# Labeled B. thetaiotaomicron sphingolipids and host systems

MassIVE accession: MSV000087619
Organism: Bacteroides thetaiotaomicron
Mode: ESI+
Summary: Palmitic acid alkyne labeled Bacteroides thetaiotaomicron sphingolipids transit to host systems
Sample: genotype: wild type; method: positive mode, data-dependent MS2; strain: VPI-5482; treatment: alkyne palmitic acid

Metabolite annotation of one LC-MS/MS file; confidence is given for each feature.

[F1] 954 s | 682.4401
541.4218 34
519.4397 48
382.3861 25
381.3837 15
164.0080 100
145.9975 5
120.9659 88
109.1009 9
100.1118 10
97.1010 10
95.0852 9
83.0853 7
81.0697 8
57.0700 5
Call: [M+Na]+ of PE 30:2, C35H66NO8P. Confidence 0.93.
Peaks: 541.4218: C33H58NaO4+; 519.4397: C33H59O4+; 164.0080: C2H8NNaO4P+; 145.9975: C2H6NNaO3P+; 109.1009: C8H13+; 100.1118: C6H14N+; 97.1010: C7H13+; 95.0852: C7H11+; 83.0853: C6H11+; 81.0697: C6H9+; 57.0700: C4H9+

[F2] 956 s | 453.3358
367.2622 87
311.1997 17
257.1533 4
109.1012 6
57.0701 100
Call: The ion is C30H45O3+. Confidence 1.00.
Peaks: 367.2622: C25H35O2+; 311.1997: C21H27O2+; 257.1533: C17H21O2+; 109.1012: C8H13+; 57.0701: C4H9+

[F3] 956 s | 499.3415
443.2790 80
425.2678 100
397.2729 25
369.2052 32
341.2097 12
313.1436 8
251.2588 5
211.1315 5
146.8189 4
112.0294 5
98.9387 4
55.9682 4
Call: The ion is C31H47O5+. Confidence 0.99.
Peaks: 443.2790: C27H39O5+; 425.2678: C27H37O4+; 397.2729: C26H37O3+; 369.2052: C23H29O4+; 341.2097: C22H29O3+; 313.1436: C19H21O4+

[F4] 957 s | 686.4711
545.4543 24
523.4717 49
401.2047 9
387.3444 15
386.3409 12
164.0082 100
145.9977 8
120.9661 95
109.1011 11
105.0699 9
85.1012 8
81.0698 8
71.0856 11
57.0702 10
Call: Likely formula C35H70NO8P ([M+Na]+, ion C35H70NNaO8P+). Class: Glycerophospholipids. Confidence 0.92.
Peaks: 545.4543: C33H62NaO4+; 523.4717: C33H63O4+; 401.2047: C18H35NaO6P+; 164.0082: C2H8NNaO4P+; 145.9977: C2H6NNaO3P+; 109.1011: C8H13+; 105.0699: C8H9+; 85.1012: C6H13+; 81.0698: C6H9+; 71.0856: C5H11+; 57.0702: C4H9+

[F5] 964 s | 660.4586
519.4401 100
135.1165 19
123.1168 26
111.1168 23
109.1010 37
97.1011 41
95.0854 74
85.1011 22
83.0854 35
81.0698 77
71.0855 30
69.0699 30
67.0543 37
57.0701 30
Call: [M+H]+ of PE 30:2, C35H66NO8P (rule-based lipid annotation).
Peaks: 519.4401: C33H59O4+; 135.1165: C10H15+; 123.1168: C9H15+; 111.1168: C8H15+; 109.1010: C8H13+; 97.1011: C7H13+; 95.0854: C7H11+; 85.1011: C6H13+; 83.0854: C6H11+; 81.0698: C6H9+; 71.0855: C5H11+; 69.0699: C5H9+; 67.0543: C5H7+; 57.0701: C4H9+

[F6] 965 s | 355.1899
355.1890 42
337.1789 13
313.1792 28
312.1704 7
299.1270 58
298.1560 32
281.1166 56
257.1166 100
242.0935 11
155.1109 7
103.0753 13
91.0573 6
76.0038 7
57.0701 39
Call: The ion is C22H27O4+. Confidence 0.93.
Peaks: 355.1890: C22H27O4+ precursor; 337.1789: C22H25O3+; 313.1792: C20H25O3+; 299.1270: C18H19O4+; 298.1560: C19H22O3+•; 281.1166: C18H17O3+; 257.1166: C16H17O3+; 242.0935: C15H14O3+•; 103.0753: C5H11O2+; 57.0701: C4H9+

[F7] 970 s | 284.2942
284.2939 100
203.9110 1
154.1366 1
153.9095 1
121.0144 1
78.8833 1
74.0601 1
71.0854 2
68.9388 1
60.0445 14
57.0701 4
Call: Likely formula C18H37NO ([M+H]+, ion C18H38NO+). Confidence 0.93.
Peaks: 284.2939: C18H38NO+ precursor; 74.0601: C3H8NO+; 71.0854: C5H11+; 60.0445: C2H6NO+; 57.0701: C4H9+
Ranked candidates for C18H37NO [M+H]+: N-hexadecylacetamide, CCCCCCCCCCCCCCCCNC(C)=O: 40%; not listed: 60%

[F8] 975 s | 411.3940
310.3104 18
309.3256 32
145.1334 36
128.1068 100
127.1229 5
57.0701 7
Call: Likely formula C25H50N2O2 ([M+H]+, ion C25H51N2O2+). Class: Fatty Acyls. Confidence 0.98.
Peaks: 310.3104: C20H40NO+; 309.3256: C20H41N2+; 145.1334: C7H17N2O+; 128.1068: C7H14NO+; 127.1229: C7H15N2+; 57.0701: C4H9+

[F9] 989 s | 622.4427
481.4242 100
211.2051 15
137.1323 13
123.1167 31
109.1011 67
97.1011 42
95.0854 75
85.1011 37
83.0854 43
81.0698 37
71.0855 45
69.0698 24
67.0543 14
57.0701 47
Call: PE 27:0, C32H64NO8P, [M+H]+; phosphatidylethanolamine by its class-specific fragments.
Peaks: 481.4242: C30H57O4+; 211.2051: C14H27O+; 137.1323: C10H17+; 123.1167: C9H15+; 109.1011: C8H13+; 97.1011: C7H13+; 95.0854: C7H11+; 85.1011: C6H13+; 83.0854: C6H11+; 81.0698: C6H9+; 71.0855: C5H11+; 69.0698: C5H9+; 67.0543: C5H7+; 57.0701: C4H9+

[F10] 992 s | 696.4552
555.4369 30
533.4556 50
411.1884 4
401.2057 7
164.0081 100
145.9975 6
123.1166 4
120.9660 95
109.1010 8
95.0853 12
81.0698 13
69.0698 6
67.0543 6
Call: Likely formula C36H68NO8P ([M+Na]+, ion C36H68NNaO8P+). Class: Glycerophospholipids. Confidence 0.97.
Peaks: 555.4369: C34H60NaO4+; 533.4556: C34H61O4+; 401.2057: C18H35NaO6P+; 164.0081: C2H8NNaO4P+; 145.9975: C2H6NNaO3P+; 123.1166: C9H15+; 109.1010: C8H13+; 95.0853: C7H11+; 81.0698: C6H9+; 69.0698: C5H9+; 67.0543: C5H7+

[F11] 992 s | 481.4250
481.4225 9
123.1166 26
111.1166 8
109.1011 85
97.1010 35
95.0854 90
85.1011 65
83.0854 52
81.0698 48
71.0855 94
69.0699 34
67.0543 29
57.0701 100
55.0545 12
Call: The ion is C30H57O4+. Class: Glycerolipids. Confidence 1.00. May be an in-source fragment of F9.
Peaks: 481.4225: C30H57O4+ precursor; 123.1166: C9H15+; 111.1166: C8H15+; 109.1011: C8H13+; 97.1010: C7H13+; 95.0854: C7H11+; 85.1011: C6H13+; 83.0854: C6H11+; 81.0698: C6H9+; 71.0855: C5H11+; 69.0699: C5H9+; 67.0543: C5H7+; 57.0701: C4H9+; 55.0545: C4H7+

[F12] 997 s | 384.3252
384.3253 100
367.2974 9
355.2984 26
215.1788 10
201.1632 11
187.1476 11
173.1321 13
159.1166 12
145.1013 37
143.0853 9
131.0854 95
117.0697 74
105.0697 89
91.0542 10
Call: The ion is C26H42NO+. Confidence 0.99.
Peaks: 384.3253: C26H42NO+ precursor; 355.2984: C25H39O+; 215.1788: C16H23+; 201.1632: C15H21+; 187.1476: C14H19+; 173.1321: C13H17+; 159.1166: C12H15+; 145.1013: C11H13+; 143.0853: C11H11+; 131.0854: C10H11+; 117.0697: C9H9+; 105.0697: C8H9+; 91.0542: C7H7+

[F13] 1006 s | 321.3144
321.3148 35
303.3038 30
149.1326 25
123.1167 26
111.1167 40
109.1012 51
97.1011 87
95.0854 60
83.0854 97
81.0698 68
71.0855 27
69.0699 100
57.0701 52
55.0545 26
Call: The ion is C22H41O+. Class: Fatty Acyls. Confidence 1.00.
Peaks: 321.3148: C22H41O+ precursor; 303.3038: C22H39+; 149.1326: C11H17+; 123.1167: C9H15+; 111.1167: C8H15+; 109.1012: C8H13+; 97.1011: C7H13+; 95.0854: C7H11+; 83.0854: C6H11+; 81.0698: C6H9+; 71.0855: C5H11+; 69.0699: C5H9+; 57.0701: C4H9+; 55.0545: C4H7+

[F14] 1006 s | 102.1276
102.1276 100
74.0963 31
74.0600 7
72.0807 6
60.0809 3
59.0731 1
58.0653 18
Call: Likely formula C6H15N ([M+H]+, ion C6H16N+). Class: Organonitrogen compounds. Confidence 0.90.
Peaks: 102.1276: C6H16N+ precursor; 74.0963: C4H12N+; 72.0807: C4H10N+; 60.0809: C3H10N+; 58.0653: C3H8N+
Ranked candidates for C6H15N [M+H]+: Triethylamine, CCN(CC)CC: 45%; not listed: 55%

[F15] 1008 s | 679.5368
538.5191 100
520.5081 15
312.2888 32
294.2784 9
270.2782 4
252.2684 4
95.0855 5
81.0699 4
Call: Likely formula C36H75N2O7P ([M+H]+, ion C36H76N2O7P+). Class: Organic phosphoric acids and derivatives. Confidence 0.96.
Peaks: 538.5191: C34H68NO3+; 520.5081: C34H66NO2+; 312.2888: C19H38NO2+; 294.2784: C19H36NO+; 270.2782: C17H36NO+; 252.2684: C17H34N+; 95.0855: C7H11+; 81.0699: C6H9+

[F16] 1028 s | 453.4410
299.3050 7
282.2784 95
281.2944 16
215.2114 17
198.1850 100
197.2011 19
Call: Likely formula C28H56N2O2 ([M+H]+, ion C28H57N2O2+). Confidence 0.98.
Peaks: 299.3050: C18H39N2O+; 282.2784: C18H36NO+; 281.2944: C18H37N2+; 215.2114: C12H27N2O+; 198.1850: C12H24NO+; 197.2011: C12H25N2+
Ranked candidates for C28H56N2O2 [M+H]+: CCCCCCCCCCCCCCCC(=O)NCCNC(=O)CCCCCCCCC (in silico): 21%; not listed: 79%

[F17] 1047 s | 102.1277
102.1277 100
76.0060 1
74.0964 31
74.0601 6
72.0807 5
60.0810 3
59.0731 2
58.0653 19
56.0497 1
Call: Likely formula C6H15N ([M+H]+, ion C6H16N+). Class: Organonitrogen compounds. Confidence 0.91.
Peaks: 102.1277: C6H16N+ precursor; 74.0964: C4H12N+; 72.0807: C4H10N+; 60.0810: C3H10N+; 58.0653: C3H8N+
Ranked candidates for C6H15N [M+H]+: Triethylamine, CCN(CC)CC: 45%; not listed: 55%

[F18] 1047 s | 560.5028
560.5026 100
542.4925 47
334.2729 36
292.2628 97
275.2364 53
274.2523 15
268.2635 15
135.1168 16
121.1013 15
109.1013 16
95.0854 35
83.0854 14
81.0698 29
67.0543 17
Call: Tentative composition C36H66NO3+. Confidence 0.89.
Peaks: 560.5026: C36H66NO3+ precursor; 542.4925: C36H64NO2+; 334.2729: C21H36NO2+; 292.2628: C19H34NO+; 275.2364: C19H31O+; 274.2523: C19H32N+; 268.2635: C17H34NO+; 135.1168: C10H15+; 121.1013: C9H13+; 109.1013: C8H13+; 95.0854: C7H11+; 83.0854: C6H11+; 81.0698: C6H9+; 67.0543: C5H7+

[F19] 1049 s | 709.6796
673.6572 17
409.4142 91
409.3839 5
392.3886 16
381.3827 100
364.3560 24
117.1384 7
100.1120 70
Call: Likely formula C44H88N2O4 ([M+H]+, ion C44H89N2O4+). Class: Fatty Acyls. Confidence 0.96.
Peaks: 409.4142: C26H53N2O+; 392.3886: C26H50NO+; 381.3827: C24H49N2O+; 364.3560: C24H46NO+; 117.1384: C6H17N2+; 100.1120: C6H14N+

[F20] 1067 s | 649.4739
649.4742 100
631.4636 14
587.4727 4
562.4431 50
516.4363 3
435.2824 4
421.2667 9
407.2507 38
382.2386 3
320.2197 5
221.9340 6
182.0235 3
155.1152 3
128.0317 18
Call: Likely formula C35H66N2O7 ([M+Na]+, ion C35H66N2NaO7+). Class: Carboxylic acids and derivatives. Confidence 0.97.
Peaks: 649.4742: C35H66N2NaO7+ precursor; 631.4636: C35H64N2NaO6+; 562.4431: C32H61NNaO5+; 435.2824: C22H40N2NaO5+; 421.2667: C21H38N2NaO5+; 407.2507: C20H36N2NaO5+; 320.2197: C17H31NNaO3+; 155.1152: C6H16N2NaO+; 128.0317: C3H7NNaO3+
Ranked candidates for C35H66N2O7 [M+Na]+: NAGlySer 14:0/16:0, CCCCCCCCCCCCCC(=O)OC(CCCCCCCC)CCCCCCC(=O)NCC(=O)NC(CO)C(=O)O: 6%; CC(C)CCCCCCCCCCCC(=O)OC(CCCCCCCCCC(C)C)CC(=O)NCC(=O)NC(CO)C(=O)O (in silico): 6%; CCCCCCCCCCCCCCC(=O)OC(CCCCCCC)CCCCCCC(=O)NCC(=O)NC(CO)C(=O)O: 5%; CC(C)CCCCCCCCCCC(=O)OC(CCCCCCCCCCC(C)C)CC(=O)NCC(=O)NC(CO)C(=O)O (in silico): 4%; not listed: 79%
